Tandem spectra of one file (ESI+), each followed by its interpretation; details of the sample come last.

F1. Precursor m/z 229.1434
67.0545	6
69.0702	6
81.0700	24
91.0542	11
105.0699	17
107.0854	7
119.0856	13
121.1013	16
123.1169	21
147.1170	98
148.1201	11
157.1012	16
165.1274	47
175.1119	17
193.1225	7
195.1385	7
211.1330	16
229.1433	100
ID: Composition C12H21O4+; not identified further. Confidence 1.00. It comes off at 3.7 min.
Annotated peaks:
  m/z 229.1433 precursor
  m/z 211.1330 C12H19O3+ loss of H2O
  m/z 193.1225 C12H17O2+ loss of 2 H2O
  m/z 175.1119 C12H15O+ loss of 3 H2O
  m/z 165.1274 C11H17O+ loss of CH2O2 + H2O
  m/z 157.1012 C12H13+ loss of H8O4
  m/z 147.1170 C11H15+ loss of CH6O4
  m/z 123.1169 C9H15+
  m/z 121.1013 C9H13+
  m/z 119.0856 C9H11+
  m/z 107.0854 C8H11+
  m/z 105.0699 C8H9+
  m/z 91.0542 C7H7+
  m/z 81.0700 C6H9+
  m/z 69.0702 C5H9+
  m/z 67.0545 C5H7+

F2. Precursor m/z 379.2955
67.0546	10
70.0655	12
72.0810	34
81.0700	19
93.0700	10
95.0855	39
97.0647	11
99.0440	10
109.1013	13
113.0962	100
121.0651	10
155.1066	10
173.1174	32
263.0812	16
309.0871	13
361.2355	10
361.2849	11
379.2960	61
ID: Ion formula probably C22H39N2O3+. Confidence 0.86. It comes off at 3.9 min.
Annotated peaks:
  m/z 379.2960 precursor
  m/z 361.2849 C22H37N2O2+ loss of H2O
  m/z 173.1174 C9H17O3+
  m/z 155.1066 C9H15O2+
  m/z 121.0651 C8H9O+
  m/z 113.0962 C7H13O+
  m/z 109.1013 C8H13+
  m/z 99.0440 C5H7O2+
  m/z 97.0647 C6H9O+
  m/z 95.0855 C7H11+
  m/z 93.0700 C7H9+
  m/z 81.0700 C6H9+
  m/z 72.0810 C4H10N+
  m/z 70.0655 C4H8N+
  m/z 67.0546 C5H7+

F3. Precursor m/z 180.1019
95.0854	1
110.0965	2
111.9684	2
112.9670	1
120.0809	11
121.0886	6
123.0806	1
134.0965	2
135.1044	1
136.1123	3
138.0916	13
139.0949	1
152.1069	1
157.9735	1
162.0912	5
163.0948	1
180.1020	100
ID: Composition C10H14NO2+; not identified further. May be an in-source fragment. Confidence 0.99. It comes off at 3.8 min.
Annotated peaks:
  m/z 180.1020 precursor
  m/z 162.0912 C10H12NO+ loss of H2O
  m/z 152.1069 C9H14NO+ loss of CO
  m/z 138.0916 C8H12NO+ loss of C2H2O
  m/z 136.1123 C9H14N+ loss of CO2
  m/z 134.0965 C9H12N+ loss of CH2O2
  m/z 123.0806 C8H11O+ loss of C2H3NO
  m/z 121.0886 C8H11N+•
  m/z 120.0809 C8H10N+ loss of C2H4O2
  m/z 110.0965 C7H12N+ loss of C3H2O2
  m/z 95.0854 C7H11+ loss of C3H3NO2

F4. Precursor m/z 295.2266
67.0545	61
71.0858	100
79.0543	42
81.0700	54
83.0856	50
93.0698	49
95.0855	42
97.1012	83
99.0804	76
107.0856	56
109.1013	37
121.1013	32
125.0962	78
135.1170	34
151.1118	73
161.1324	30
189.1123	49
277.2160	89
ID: Composition C18H31O3+; not identified further. Confidence 1.00. It comes off at 3.8 min.
Annotated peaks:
  m/z 277.2160 C18H29O2+ loss of H2O
  m/z 161.1324 C12H17+
  m/z 151.1118 C10H15O+
  m/z 135.1170 C10H15+
  m/z 125.0962 C8H13O+
  m/z 121.1013 C9H13+
  m/z 109.1013 C8H13+
  m/z 107.0856 C8H11+
  m/z 99.0804 C6H11O+
  m/z 97.1012 C7H13+
  m/z 95.0855 C7H11+
  m/z 93.0698 C7H9+
  m/z 83.0856 C6H11+
  m/z 81.0700 C6H9+
  m/z 79.0543 C6H7+
  m/z 71.0858 C5H11+
  m/z 67.0545 C5H7+

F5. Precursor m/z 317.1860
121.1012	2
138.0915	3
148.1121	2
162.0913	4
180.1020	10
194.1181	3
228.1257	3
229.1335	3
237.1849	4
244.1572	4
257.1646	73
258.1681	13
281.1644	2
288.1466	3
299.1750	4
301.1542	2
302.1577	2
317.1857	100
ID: Likely formula C18H24N2O3 ([M+H]+, ion C18H25N2O3+). Likely class: Tetrapyrroles and derivatives. Confidence 0.97. It comes off at 4.2 min.
Annotated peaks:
  m/z 317.1857 precursor
  m/z 299.1750 C18H23N2O2+ loss of H2O
  m/z 257.1646 C16H21N2O+ loss of C2H4O2
  m/z 229.1335 C14H17N2O+ loss of C4H8O2
  m/z 194.1181 C11H16NO2+
  m/z 180.1020 C10H14NO2+
  m/z 162.0913 C10H12NO+
  m/z 138.0915 C8H12NO+

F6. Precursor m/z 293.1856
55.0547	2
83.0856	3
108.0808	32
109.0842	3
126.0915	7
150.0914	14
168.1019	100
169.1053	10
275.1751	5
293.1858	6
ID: Composition C16H25N2O3+; not identified further. Confidence 0.98. It comes off at 4.2 min.
Annotated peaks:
  m/z 293.1858 precursor
  m/z 275.1751 C16H23N2O2+ loss of H2O
  m/z 168.1019 C9H14NO2+
  m/z 150.0914 C9H12NO+
  m/z 126.0915 C7H12NO+
  m/z 108.0808 C7H10N+

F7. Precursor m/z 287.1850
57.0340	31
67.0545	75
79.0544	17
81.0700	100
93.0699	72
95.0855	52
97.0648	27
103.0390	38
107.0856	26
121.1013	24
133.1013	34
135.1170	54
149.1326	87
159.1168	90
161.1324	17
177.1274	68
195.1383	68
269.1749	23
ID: Composition C15H27O5+; not identified further. Confidence 0.97. It comes off at 3.8 min.
Annotated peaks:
  m/z 269.1749 C15H25O4+ loss of H2O
  m/z 195.1383 C12H19O2+ loss of C3H8O3
  m/z 177.1274 C12H17O+
  m/z 161.1324 C12H17+
  m/z 159.1168 C12H15+
  m/z 149.1326 C11H17+
  m/z 135.1170 C10H15+
  m/z 133.1013 C10H13+
  m/z 121.1013 C9H13+
  m/z 107.0856 C8H11+
  m/z 103.0390 C4H7O3+
  m/z 97.0648 C6H9O+
  m/z 95.0855 C7H11+
  m/z 93.0699 C7H9+
  m/z 81.0700 C6H9+
  m/z 79.0544 C6H7+
  m/z 67.0545 C5H7+
  m/z 57.0340 C3H5O+

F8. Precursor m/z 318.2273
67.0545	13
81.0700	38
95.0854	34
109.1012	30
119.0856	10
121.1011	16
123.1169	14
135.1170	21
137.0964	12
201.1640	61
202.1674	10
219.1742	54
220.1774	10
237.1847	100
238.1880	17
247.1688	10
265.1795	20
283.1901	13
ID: Likely formula C16H28O5 ([M+NH4]+, ion C16H32NO5+). Confidence 0.98. It comes off at 4.1 min.
Annotated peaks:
  m/z 283.1901 C16H27O4+ loss of H2O + NH3
  m/z 265.1795 C16H25O3+ loss of 2 H2O + NH3
  m/z 247.1688 C16H23O2+ loss of H9NO3
  m/z 237.1847 C15H25O2+ loss of CH7NO3
  m/z 219.1742 C15H23O+ loss of CH9NO4
  m/z 201.1640 C15H21+
  m/z 137.0964 C9H13O+
  m/z 135.1170 C10H15+
  m/z 123.1169 C9H15+
  m/z 121.1011 C9H13+
  m/z 119.0856 C9H11+
  m/z 109.1012 C8H13+
  m/z 95.0854 C7H11+
  m/z 81.0700 C6H9+
  m/z 67.0545 C5H7+

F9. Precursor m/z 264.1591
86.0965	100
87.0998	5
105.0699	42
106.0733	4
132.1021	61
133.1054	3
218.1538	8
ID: Likely formula C15H21NO3 ([M+H]+, ion C15H22NO3+). Likely class: Carboxylic acids and derivatives. Confidence 0.99. It comes off at 4.0 min.
Annotated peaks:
  m/z 218.1538 C14H20NO+ loss of CH2O2
  m/z 132.1021 C6H14NO2+
  m/z 105.0699 C8H9+
  m/z 86.0965 C5H12N+

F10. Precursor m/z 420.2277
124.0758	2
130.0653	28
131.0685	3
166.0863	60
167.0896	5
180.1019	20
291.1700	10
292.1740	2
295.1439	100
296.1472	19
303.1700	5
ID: Ion formula probably C25H30N3O3+. Confidence 0.61. It comes off at 4.2 min.
Annotated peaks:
  m/z 303.1700 C17H23N2O3+
  m/z 295.1439 C18H19N2O2+
  m/z 291.1700 C16H23N2O3+
  m/z 180.1019 C10H14NO2+
  m/z 166.0863 C9H12NO2+
  m/z 130.0653 C9H8N+

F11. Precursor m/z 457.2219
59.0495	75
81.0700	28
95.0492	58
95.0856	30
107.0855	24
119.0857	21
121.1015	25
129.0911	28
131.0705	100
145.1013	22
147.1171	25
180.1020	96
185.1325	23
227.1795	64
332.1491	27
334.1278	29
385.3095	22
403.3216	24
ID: Composition C26H33O7+; not identified further. Confidence 0.98. It comes off at 3.7 min.
Annotated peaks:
  m/z 227.1795 C17H23+
  m/z 185.1325 C14H17+
  m/z 147.1171 C11H15+
  m/z 145.1013 C11H13+
  m/z 131.0705 C6H11O3+
  m/z 129.0911 C7H13O2+
  m/z 121.1015 C9H13+
  m/z 119.0857 C9H11+
  m/z 107.0855 C8H11+
  m/z 95.0856 C7H11+
  m/z 95.0492 C6H7O+
  m/z 81.0700 C6H9+
  m/z 59.0495 C3H7O+

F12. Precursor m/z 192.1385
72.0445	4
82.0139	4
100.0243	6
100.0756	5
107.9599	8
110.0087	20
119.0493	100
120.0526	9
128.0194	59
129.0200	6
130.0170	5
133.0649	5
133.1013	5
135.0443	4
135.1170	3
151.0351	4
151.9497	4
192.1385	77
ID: Composition C12H18NO+; not identified further. Likely class: Benzene and substituted derivatives. Confidence 1.00. It comes off at 4.0 min.
Annotated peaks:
  m/z 192.1385 precursor
  m/z 133.1013 C10H13+ loss of C2H5NO
  m/z 133.0649 C9H9O+ loss of C3H9N
  m/z 119.0493 C8H7O+ loss of C4H11N
  m/z 100.0756 C5H10NO+ loss of C7H8

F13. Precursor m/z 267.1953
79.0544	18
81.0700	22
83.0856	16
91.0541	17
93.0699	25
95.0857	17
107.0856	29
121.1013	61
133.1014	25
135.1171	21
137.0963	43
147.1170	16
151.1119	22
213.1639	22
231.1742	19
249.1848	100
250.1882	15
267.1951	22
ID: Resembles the [M+H-2H2O]+ spectrum of FA 18:2;O3 (m/z 293.2111); the precursor differs by -C2H2. Ion formula C16H27O3+. The link is tentative. It comes off at 3.9 min.
Annotated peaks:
  m/z 267.1951 precursor
  m/z 249.1848 C16H25O2+ loss of H2O
  m/z 231.1742 C16H23O+ loss of 2 H2O
  m/z 213.1639 C16H21+ loss of 3 H2O
  m/z 151.1119 C10H15O+
  m/z 147.1170 C11H15+
  m/z 137.0963 C9H13O+
  m/z 135.1171 C10H15+
  m/z 133.1014 C10H13+
  m/z 121.1013 C9H13+
  m/z 107.0856 C8H11+
  m/z 95.0857 C7H11+
  m/z 93.0699 C7H9+
  m/z 91.0541 C7H7+
  m/z 83.0856 C6H11+
  m/z 81.0700 C6H9+
  m/z 79.0544 C6H7+

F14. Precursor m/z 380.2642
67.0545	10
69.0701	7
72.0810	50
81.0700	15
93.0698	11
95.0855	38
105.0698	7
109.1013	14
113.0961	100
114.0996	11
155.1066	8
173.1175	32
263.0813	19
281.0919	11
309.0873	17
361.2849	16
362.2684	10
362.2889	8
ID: Composition C18H38NO7+; not identified further. Another ion of the same compound would help confirm this. Confidence 0.97. It comes off at 3.9 min.
Annotated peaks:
  m/z 173.1175 C9H17O3+
  m/z 155.1066 C9H15O2+
  m/z 113.0961 C7H13O+
  m/z 109.1013 C8H13+
  m/z 105.0698 C8H9+
  m/z 95.0855 C7H11+
  m/z 93.0698 C7H9+
  m/z 81.0700 C6H9+
  m/z 69.0701 C5H9+
  m/z 67.0545 C5H7+

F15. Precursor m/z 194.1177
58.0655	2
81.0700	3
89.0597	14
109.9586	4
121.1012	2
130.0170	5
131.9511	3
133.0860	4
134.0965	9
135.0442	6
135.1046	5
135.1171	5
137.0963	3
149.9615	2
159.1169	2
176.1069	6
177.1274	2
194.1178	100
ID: Composition C11H16NO2+; not identified further. Confidence 0.97. It comes off at 3.7 min.
Annotated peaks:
  m/z 194.1178 precursor
  m/z 176.1069 C11H14NO+ loss of H2O
  m/z 137.0963 C9H13O+ loss of C2H3NO
  m/z 135.1171 C10H15+ loss of CHNO2
  m/z 135.1046 C9H13N+•
  m/z 135.0442 C8H7O2+ loss of C3H9N
  m/z 134.0965 C9H12N+ loss of C2H4O2
  m/z 121.1012 C9H13+ loss of C2H3NO2
  m/z 81.0700 C6H9+
  m/z 58.0655 C3H8N+

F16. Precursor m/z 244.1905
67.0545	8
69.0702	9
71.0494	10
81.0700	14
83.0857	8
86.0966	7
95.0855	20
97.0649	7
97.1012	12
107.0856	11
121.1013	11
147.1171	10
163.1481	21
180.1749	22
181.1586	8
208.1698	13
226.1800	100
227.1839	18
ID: Likely formula C13H25NO3 ([M+H]+, ion C13H26NO3+). Likely class: Fatty Acyls. Confidence 0.93. It comes off at 3.9 min.
Chance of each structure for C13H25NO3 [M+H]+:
  13-amino-13-oxotridecanoic acid, NC(=O)CCCCCCCCCCCC(=O)O (in silico): 0.21
  something else: 0.79
Annotated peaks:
  m/z 226.1800 C13H24NO2+ loss of H2O
  m/z 208.1698 C13H22NO+ loss of 2 H2O
  m/z 181.1586 C12H21O+ loss of CH5NO2
  m/z 180.1749 C12H22N+ loss of CH2O2 + H2O
  m/z 163.1481 C12H19+ loss of CH7NO3
  m/z 147.1171 C11H15+ loss of C2H11NO3
  m/z 121.1013 C9H13+
  m/z 107.0856 C8H11+
  m/z 97.1012 C7H13+
  m/z 97.0649 C6H9O+
  m/z 95.0855 C7H11+
  m/z 86.0966 C5H12N+
  m/z 83.0857 C6H11+
  m/z 81.0700 C6H9+
  m/z 71.0494 C4H7O+
  m/z 69.0702 C5H9+
  m/z 67.0545 C5H7+

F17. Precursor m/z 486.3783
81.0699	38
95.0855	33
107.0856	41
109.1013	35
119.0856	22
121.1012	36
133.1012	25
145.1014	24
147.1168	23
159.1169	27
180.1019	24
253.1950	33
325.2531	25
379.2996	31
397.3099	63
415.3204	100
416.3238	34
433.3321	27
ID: Composition C27H52NO6+; not identified further. Likely class: Steroids and steroid derivatives. Confidence 0.95. It comes off at 3.9 min.
Annotated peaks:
  m/z 433.3321 C27H45O4+ loss of 2 H2O + NH3
  m/z 415.3204 C27H43O3+ loss of H9NO3
  m/z 397.3099 C27H41O2+ loss of H11NO4
  m/z 253.1950 C19H25+
  m/z 180.1019 C10H14NO2+
  m/z 159.1169 C12H15+
  m/z 147.1168 C11H15+
  m/z 145.1014 C11H13+
  m/z 133.1012 C10H13+
  m/z 121.1012 C9H13+
  m/z 119.0856 C9H11+
  m/z 109.1013 C8H13+
  m/z 107.0856 C8H11+
  m/z 95.0855 C7H11+
  m/z 81.0699 C6H9+

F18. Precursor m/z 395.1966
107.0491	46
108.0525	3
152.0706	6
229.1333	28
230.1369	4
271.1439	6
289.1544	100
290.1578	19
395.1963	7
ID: Likely formula C23H26N2O4 ([M+H]+, ion C23H27N2O4+). Confidence 0.98. It comes off at 4.1 min.
Annotated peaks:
  m/z 395.1963 precursor
  m/z 289.1544 C16H21N2O3+
  m/z 271.1439 C16H19N2O2+
  m/z 229.1333 C14H17N2O+
  m/z 152.0706 C8H10NO2+
  m/z 107.0491 C7H7O+

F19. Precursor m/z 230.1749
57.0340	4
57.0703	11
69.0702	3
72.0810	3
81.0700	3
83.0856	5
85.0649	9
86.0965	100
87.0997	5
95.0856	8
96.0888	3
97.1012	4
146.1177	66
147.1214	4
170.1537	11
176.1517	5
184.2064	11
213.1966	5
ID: Likely formula C12H23NO3 ([M+H]+, ion C12H24NO3+). Likely class: Carboxylic acids and derivatives. Confidence 0.95. It comes off at 4.1 min.
Annotated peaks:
  m/z 170.1537 C10H20NO+ loss of C2H4O2
  m/z 146.1177 C7H16NO2+ loss of C5H8O
  m/z 97.1012 C7H13+
  m/z 95.0856 C7H11+
  m/z 86.0965 C5H12N+
  m/z 85.0649 C5H9O+
  m/z 83.0856 C6H11+
  m/z 57.0703 C4H9+

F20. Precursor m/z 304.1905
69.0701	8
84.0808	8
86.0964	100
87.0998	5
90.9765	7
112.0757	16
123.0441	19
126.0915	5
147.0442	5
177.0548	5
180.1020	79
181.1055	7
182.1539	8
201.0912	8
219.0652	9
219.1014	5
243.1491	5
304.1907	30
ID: Composition C18H26NO3+; not identified further. Confidence 0.99. It comes off at 4.1 min.
Annotated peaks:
  m/z 304.1907 precursor
  m/z 219.1014 C13H15O3+ loss of C5H11N
  m/z 201.0912 C13H13O2+
  m/z 182.1539 C11H20NO+
  m/z 180.1020 C10H14NO2+
  m/z 177.0548 C10H9O3+
  m/z 147.0442 C9H7O2+
  m/z 126.0915 C7H12NO+
  m/z 123.0441 C7H7O2+
  m/z 112.0757 C6H10NO+
  m/z 86.0964 C5H12N+
  m/z 84.0808 C5H10N+
  m/z 69.0701 C5H9+

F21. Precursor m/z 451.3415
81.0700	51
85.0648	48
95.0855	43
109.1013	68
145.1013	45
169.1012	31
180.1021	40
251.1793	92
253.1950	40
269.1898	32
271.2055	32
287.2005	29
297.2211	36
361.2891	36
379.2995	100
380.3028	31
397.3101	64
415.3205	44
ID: Likely formula C27H46O5 ([M+H]+, ion C27H47O5+). Likely class: Steroids and steroid derivatives. Confidence 0.87. It comes off at 4.0 min.
Annotated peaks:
  m/z 415.3205 C27H43O3+ loss of 2 H2O
  m/z 397.3101 C27H41O2+ loss of 3 H2O
  m/z 379.2995 C27H39O+ loss of H8O4
  m/z 361.2891 C27H37+ loss of H10O5
  m/z 169.1012 C13H13+
  m/z 145.1013 C11H13+
  m/z 109.1013 C8H13+
  m/z 95.0855 C7H11+
  m/z 85.0648 C5H9O+
  m/z 81.0700 C6H9+

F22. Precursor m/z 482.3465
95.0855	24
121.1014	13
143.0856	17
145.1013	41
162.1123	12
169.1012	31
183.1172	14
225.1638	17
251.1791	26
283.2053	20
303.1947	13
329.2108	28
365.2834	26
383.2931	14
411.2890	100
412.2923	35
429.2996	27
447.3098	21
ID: Likely formula C27H44O6 ([M+NH4]+, ion C27H48NO6+). Likely class: Steroids and steroid derivatives. Confidence 0.95. It comes off at 4.2 min.
Chance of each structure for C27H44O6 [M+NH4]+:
  Ecdysone, CC(C(O)CCC(C)(C)O)C1CCC2(O)C3=CC(=O)C4CC(O)C(O)CC4(C)C3CCC12C: 0.15
  Ponasterone A, CC(C)CCC(O)C(C)(O)C1CCC2(O)C3=CC(=O)C4CC(O)C(O)CC4(C)C3CCC12C: 0.08
  CC(=CCCC(C)C1CCC2C3C(O)CC4CC(O)CC(O)C4(C)C3CC(O)C12C)C(=O)O: 0.03
  something else: 0.74
Annotated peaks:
  m/z 447.3098 C27H43O5+ loss of H2O + NH3
  m/z 429.2996 C27H41O4+ loss of 2 H2O + NH3
  m/z 411.2890 C27H39O3+ loss of H9NO3
  m/z 365.2834 C26H37O+
  m/z 251.1791 C19H23+
  m/z 225.1638 C17H21+
  m/z 183.1172 C14H15+
  m/z 169.1012 C13H13+
  m/z 162.1123 C7H16NO3+
  m/z 145.1013 C11H13+
  m/z 143.0856 C11H11+
  m/z 121.1014 C9H13+
  m/z 95.0855 C7H11+

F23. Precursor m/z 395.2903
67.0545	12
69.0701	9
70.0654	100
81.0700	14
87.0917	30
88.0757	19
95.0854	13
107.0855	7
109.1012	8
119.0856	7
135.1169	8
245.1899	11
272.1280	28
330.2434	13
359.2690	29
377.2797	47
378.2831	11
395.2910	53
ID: Likely formula C22H38N2O4 ([M+H]+, ion C22H39N2O4+). Confidence 0.81. It comes off at 3.9 min.
Annotated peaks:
  m/z 395.2910 precursor
  m/z 377.2797 C22H37N2O3+ loss of H2O
  m/z 359.2690 C22H35N2O2+ loss of 2 H2O
  m/z 330.2434 C21H32NO2+ loss of CH7NO2
  m/z 245.1899 C17H25O+
  m/z 135.1169 C10H15+
  m/z 119.0856 C9H11+
  m/z 109.1012 C8H13+
  m/z 107.0855 C8H11+
  m/z 95.0854 C7H11+
  m/z 88.0757 C4H10NO+
  m/z 87.0917 C4H11N2+
  m/z 81.0700 C6H9+
  m/z 70.0654 C4H8N+
  m/z 69.0701 C5H9+
  m/z 67.0545 C5H7+

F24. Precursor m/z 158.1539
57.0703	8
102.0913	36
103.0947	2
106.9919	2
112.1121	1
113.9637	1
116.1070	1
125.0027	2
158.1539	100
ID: Likely formula C9H19NO ([M+H]+, ion C9H20NO+). Confidence 0.96. It comes off at 4.1 min.
Annotated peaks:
  m/z 158.1539 precursor
  m/z 102.0913 C5H12NO+ loss of C4H8
  m/z 57.0703 C4H9+

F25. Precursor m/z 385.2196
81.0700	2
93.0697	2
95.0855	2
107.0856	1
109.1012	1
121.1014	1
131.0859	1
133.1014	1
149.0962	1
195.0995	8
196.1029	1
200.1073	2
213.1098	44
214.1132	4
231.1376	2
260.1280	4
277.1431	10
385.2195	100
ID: Likely formula C18H34O7 ([M+Na]+, ion C18H34NaO7+). Confidence 0.95. It comes off at 3.9 min.
Annotated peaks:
  m/z 385.2195 precursor
  m/z 213.1098 C9H18NaO4+
  m/z 195.0995 C9H16NaO3+
  m/z 95.0855 C7H11+
  m/z 93.0697 C7H9+

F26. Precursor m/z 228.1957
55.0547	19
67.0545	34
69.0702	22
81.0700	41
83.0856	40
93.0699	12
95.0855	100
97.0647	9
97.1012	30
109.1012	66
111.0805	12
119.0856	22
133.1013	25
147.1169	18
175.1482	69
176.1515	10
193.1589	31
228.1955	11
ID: Composition C13H26NO2+; not identified further. Likely class: Fatty Acyls. Confidence 1.00. It comes off at 4.1 min.
Annotated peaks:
  m/z 228.1955 precursor
  m/z 193.1589 C13H21O+ loss of H2O + NH3
  m/z 175.1482 C13H19+ loss of 2 H2O + NH3
  m/z 147.1169 C11H15+ loss of C2H11NO2
  m/z 133.1013 C10H13+ loss of C3H13NO2
  m/z 119.0856 C9H11+
  m/z 111.0805 C7H11O+
  m/z 109.1012 C8H13+
  m/z 97.1012 C7H13+
  m/z 97.0647 C6H9O+
  m/z 95.0855 C7H11+
  m/z 93.0699 C7H9+
  m/z 83.0856 C6H11+
  m/z 81.0700 C6H9+
  m/z 69.0702 C5H9+
  m/z 67.0545 C5H7+
  m/z 55.0547 C4H7+

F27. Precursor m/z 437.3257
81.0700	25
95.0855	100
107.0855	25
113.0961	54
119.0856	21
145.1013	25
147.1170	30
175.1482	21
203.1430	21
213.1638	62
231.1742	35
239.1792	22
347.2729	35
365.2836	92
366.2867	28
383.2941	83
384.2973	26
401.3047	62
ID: Level 3: related to the [M+H-H2O]+ ion of 5beta-Bufol, CC(CCCC(C)(O)CO)C1CCC2C3C(O)CC4CC(O)CCC4(C)C3CC(O)C12C, with +O -CH2 (+1.9793 Da). That gives C26H45O5+. The scaffold is a hypothesis. It comes off at 3.9 min.
Annotated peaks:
  m/z 401.3047 C26H41O3+ loss of 2 H2O
  m/z 383.2941 C26H39O2+ loss of 3 H2O
  m/z 365.2836 C26H37O+ loss of H8O4
  m/z 239.1792 C18H23+
  m/z 231.1742 C16H23O+
  m/z 213.1638 C16H21+
  m/z 203.1430 C14H19O+
  m/z 175.1482 C13H19+
  m/z 147.1170 C11H15+
  m/z 145.1013 C11H13+
  m/z 119.0856 C9H11+
  m/z 107.0855 C8H11+
  m/z 95.0855 C7H11+

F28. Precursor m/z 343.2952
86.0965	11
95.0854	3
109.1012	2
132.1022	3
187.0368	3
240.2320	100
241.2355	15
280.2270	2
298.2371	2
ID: Composition C19H39N2O3+; not identified further. Confidence 1.00. It comes off at 4.3 min.
Annotated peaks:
  m/z 240.2320 C15H30NO+
  m/z 86.0965 C5H12N+

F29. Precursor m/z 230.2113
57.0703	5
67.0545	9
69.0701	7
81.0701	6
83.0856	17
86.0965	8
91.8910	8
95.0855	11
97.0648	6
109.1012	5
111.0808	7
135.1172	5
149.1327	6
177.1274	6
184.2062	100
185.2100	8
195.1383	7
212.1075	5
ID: Likely formula C13H27NO2 ([M+H]+, ion C13H28NO2+). Confidence 0.95. It comes off at 4.1 min.
Chance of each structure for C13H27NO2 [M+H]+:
  2-amino-tridecanoic acid, CCCCCCCCCCCC(N)C(=O)O: 0.26
  CCCCCCCNC(C(=O)O)C(C)CC: 0.03
  something else: 0.71
Annotated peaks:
  m/z 184.2062 C12H26N+ loss of CH2O2
  m/z 149.1327 C11H17+ loss of C2H11NO2
  m/z 135.1172 C10H15+ loss of C3H13NO2
  m/z 111.0808 C7H11O+
  m/z 109.1012 C8H13+
  m/z 97.0648 C6H9O+
  m/z 95.0855 C7H11+
  m/z 86.0965 C5H12N+
  m/z 83.0856 C6H11+
  m/z 81.0701 C6H9+
  m/z 69.0701 C5H9+
  m/z 67.0545 C5H7+
  m/z 57.0703 C4H9+

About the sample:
Source: Homo sapiens
Acquired on: Q Exactive
Study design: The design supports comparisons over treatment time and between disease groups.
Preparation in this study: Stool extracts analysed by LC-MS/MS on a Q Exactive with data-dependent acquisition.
Time: week 4
Clinical group: Crohn's disease
Material: feces
Title: Untargeted Metabolomics Samples UCSD
Tags: untargeted metabolomics, LCMS
